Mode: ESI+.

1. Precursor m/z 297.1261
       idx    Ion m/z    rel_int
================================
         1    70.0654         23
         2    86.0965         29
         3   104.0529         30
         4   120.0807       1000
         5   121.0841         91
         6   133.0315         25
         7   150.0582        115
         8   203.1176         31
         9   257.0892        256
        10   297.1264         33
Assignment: Putatively H-Phe-Met-OH (C14H20N2O3S, [M+H]+): CSCCC(NC(=O)C(N)Cc1ccccc1)C(=O)O. RT 143 s.
Peak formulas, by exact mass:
  70.0654: C4H8N+
  86.0965: C5H12N+
  104.0529: C4H10NS+
  133.0315: C5H9O2S+ (*C(CCSC)C(=O)O)
  150.0582: C5H12NO2S+ (*NC(CCSC)C(=O)O)
  203.1176: C12H15N2O+ (C2H6O2S lost)
  297.1264: C14H21N2O3S+ precursor

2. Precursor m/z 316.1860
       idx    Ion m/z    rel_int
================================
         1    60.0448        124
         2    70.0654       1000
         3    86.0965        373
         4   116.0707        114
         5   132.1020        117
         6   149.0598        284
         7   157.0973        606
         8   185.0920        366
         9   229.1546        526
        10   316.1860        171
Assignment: Ion C14H26N3O5+, likely [M+H]+ of C14H25N3O5; structure open. (p = 0.96). RT 69 s.
Peak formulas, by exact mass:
  60.0448: C2H6NO+
  70.0654: C4H8N+
  86.0965: C5H12N+
  116.0707: C5H10NO2+
  132.1020: C6H14NO2+
  149.0598: C9H9O2+
  157.0973: C7H13N2O2+
  185.0920: C8H13N2O3+
  229.1546: C11H21N2O3+ (C3H5NO2 lost)
  316.1860: C14H26N3O5+ precursor
Candidates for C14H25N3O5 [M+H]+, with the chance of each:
  0.12 Ser-Pro-Leu, CC(C)CC(NC(=O)C1CCCN1C(=O)C(N)CO)C(=O)O
  0.06 Ser-Pro-Ile, CCC(C)C(NC(=O)C1CCCN1C(=O)C(N)CO)C(=O)O
  0.82 not listed

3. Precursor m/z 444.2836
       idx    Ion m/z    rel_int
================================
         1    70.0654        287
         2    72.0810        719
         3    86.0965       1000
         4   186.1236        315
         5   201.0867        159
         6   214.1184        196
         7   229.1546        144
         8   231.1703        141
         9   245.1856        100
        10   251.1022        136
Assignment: Ion C20H38N5O6+, likely [M+H]+ of C20H37N5O6; structure open. (p = 0.95). RT 136 s.
Peak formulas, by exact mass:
  70.0654: C4H8N+
  72.0810: C4H10N+
  86.0965: C5H12N+
  186.1236: C8H16N3O2+
  201.0867: C8H13N2O4+
  214.1184: C9H16N3O3+
  229.1546: C11H21N2O3+
  231.1703: C11H23N2O3+
  245.1856: C12H25N2O3+

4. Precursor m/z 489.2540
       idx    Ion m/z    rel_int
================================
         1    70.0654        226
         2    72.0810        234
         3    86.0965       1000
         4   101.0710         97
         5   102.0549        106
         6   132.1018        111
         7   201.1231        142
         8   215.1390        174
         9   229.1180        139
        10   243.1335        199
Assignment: Ion C21H37N4O9+, likely [M+H]+ of C21H36N4O9; structure open. Class: Polypeptides. (p = 0.91). RT 122 s.
Peak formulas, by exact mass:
  70.0654: C4H8N+
  72.0810: C4H10N+
  86.0965: C5H12N+
  101.0710: C4H9N2O+
  102.0549: C4H8NO2+
  132.1018: C6H14NO2+
  201.1231: C9H17N2O3+
  215.1390: C10H19N2O3+
  229.1180: C10H17N2O4+
  243.1335: C11H19N2O4+

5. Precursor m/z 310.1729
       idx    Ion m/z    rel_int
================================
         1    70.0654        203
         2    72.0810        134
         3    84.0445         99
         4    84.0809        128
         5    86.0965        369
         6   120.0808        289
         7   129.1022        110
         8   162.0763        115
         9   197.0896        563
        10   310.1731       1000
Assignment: Ion C13H25N3NaO4+, likely [M+Na]+ of C13H25N3O4; structure open. (p = 0.91). RT 110 s.
Peak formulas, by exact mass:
  70.0654: C4H8N+
  72.0810: C4H10N+
  84.0445: C4H6NO+
  84.0809: C5H10N+
  86.0965: C5H12N+
  162.0763: C6H12NO4+
  197.0896: C7H14N2NaO3+
  310.1731: C13H25N3NaO4+ precursor

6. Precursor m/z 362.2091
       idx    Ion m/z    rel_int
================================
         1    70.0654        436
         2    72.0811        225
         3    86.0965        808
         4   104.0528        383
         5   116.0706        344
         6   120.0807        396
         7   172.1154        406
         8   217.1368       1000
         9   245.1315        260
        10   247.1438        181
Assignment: Ion C16H32N3O4S+, likely [M+H]+ of C16H31N3O4S; structure open. Class: Carboxylic acids and derivatives. (p = 0.97). RT 129 s.
Peak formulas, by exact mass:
  70.0654: C4H8N+
  72.0811: C4H10N+
  86.0965: C5H12N+
  104.0528: C4H10NS+
  116.0706: C5H10NO2+
  172.1154: C9H18NS+
  217.1368: C10H21N2OS+
  245.1315: C11H21N2O2S+
  247.1438: C14H19N2O2+

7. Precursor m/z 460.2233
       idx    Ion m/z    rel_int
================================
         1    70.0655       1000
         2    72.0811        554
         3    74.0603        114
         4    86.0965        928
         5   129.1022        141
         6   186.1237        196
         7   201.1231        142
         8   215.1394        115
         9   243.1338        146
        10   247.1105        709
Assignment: The ion is C19H34N5O6S+. (p = 0.90). RT 105 s.
Peak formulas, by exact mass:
  70.0655: C4H8N+
  72.0811: C4H10N+
  74.0603: C3H8NO+
  86.0965: C5H12N+
  186.1237: C8H16N3O2+
  201.1231: C9H17N2O3+
  215.1394: C10H19N2O3+
  243.1338: C11H19N2O4+

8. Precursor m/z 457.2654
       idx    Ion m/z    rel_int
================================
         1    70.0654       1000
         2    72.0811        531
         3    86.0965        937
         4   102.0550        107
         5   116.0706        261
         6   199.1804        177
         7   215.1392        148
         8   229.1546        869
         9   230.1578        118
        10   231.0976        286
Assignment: Ion C21H37N4O7+, likely [M+H]+ of C21H36N4O7; structure open. (p = 0.95). RT 114 s.
Peak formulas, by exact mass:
  70.0654: C4H8N+
  72.0811: C4H10N+
  86.0965: C5H12N+
  102.0550: C4H8NO2+
  116.0706: C5H10NO2+
  199.1804: C11H23N2O+
  215.1392: C10H19N2O3+
  229.1546: C11H21N2O3+
  231.0976: C9H15N2O5+

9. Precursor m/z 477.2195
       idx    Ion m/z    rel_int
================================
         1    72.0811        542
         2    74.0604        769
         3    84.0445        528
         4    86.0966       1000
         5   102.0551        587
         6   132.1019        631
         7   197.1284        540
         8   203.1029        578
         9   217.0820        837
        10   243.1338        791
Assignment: Ion C19H33N4O10+, likely [M+H]+ of C19H32N4O10; structure open. Class: Polypeptides. (p = 0.96). RT 83 s.
Peak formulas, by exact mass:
  72.0811: C4H10N+
  74.0604: C3H8NO+
  84.0445: C4H6NO+
  86.0966: C5H12N+
  102.0551: C4H8NO2+
  132.1019: C6H14NO2+
  197.1284: C10H17N2O2+
  203.1029: C8H15N2O4+
  217.0820: C8H13N2O5+
  243.1338: C11H19N2O4+

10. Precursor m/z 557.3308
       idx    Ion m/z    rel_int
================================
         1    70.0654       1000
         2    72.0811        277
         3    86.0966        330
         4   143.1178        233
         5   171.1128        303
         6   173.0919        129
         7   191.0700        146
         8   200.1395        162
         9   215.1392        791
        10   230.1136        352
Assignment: Ion C25H45N6O8+, likely [M+H]+ of C25H44N6O8; structure open. (p = 0.97). RT 112 s.
Peak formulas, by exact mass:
  70.0654: C4H8N+
  72.0811: C4H10N+
  86.0966: C5H12N+
  143.1178: C7H15N2O+
  171.1128: C8H15N2O2+
  173.0919: C7H13N2O3+
  191.0700: C11H11O3+
  200.1395: C9H18N3O2+
  215.1392: C10H19N2O3+
  230.1136: C9H16N3O4+

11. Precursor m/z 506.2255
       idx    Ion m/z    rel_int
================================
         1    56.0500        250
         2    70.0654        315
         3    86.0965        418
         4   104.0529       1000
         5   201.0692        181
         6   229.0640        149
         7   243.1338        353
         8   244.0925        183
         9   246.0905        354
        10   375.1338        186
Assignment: Ion C20H36N5O8S+, likely [M+H]+ of C20H35N5O8S; structure open. Class: Polypeptides. (p = 0.96). RT 114 s.
Peak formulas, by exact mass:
  56.0500: C3H6N+
  70.0654: C4H8N+
  86.0965: C5H12N+
  104.0529: C4H10NS+
  243.1338: C11H19N2O4+
  244.0925: C9H14N3O5+
  375.1338: C14H23N4O6S+
Candidates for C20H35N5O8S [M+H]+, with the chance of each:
  0.09 CCC(C)C(NC(=O)C(CCC(=O)O)NC(=O)C(CC(N)=O)NC(=O)C(N)CCSC)C(=O)O (in silico)
  0.06 CSCCC(N)C(=O)NC(CC(N)=O)C(=O)NC(CCC(=O)O)C(=O)NC(CC(C)C)C(=O)O (in silico)
  0.85 not listed

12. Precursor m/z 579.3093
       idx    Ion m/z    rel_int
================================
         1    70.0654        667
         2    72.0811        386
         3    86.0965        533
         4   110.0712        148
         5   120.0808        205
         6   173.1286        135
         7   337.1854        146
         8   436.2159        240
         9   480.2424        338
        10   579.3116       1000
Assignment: Ion C25H44N6NaO8+, likely [M+Na]+ of C25H44N6O8; structure open. Another ion of the same compound would help confirm this. (p = 0.92). RT 111 s.
Peak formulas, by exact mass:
  70.0654: C4H8N+
  72.0811: C4H10N+
  86.0965: C5H12N+
  110.0712: C5H8N3+
  173.1286: C8H17N2O2+
  436.2159: C18H31N5NaO6+
  579.3116: C25H44N6NaO8+ precursor

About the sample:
Sample origin: Mus musculus
Acquired on: Q Exactive
Preparation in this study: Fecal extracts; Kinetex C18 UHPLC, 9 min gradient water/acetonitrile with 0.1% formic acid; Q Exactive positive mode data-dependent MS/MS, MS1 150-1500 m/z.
Material: feces
Method: C18 UHPLC, Q Exactive, positive mode
Strain: C57BL/6N
Title: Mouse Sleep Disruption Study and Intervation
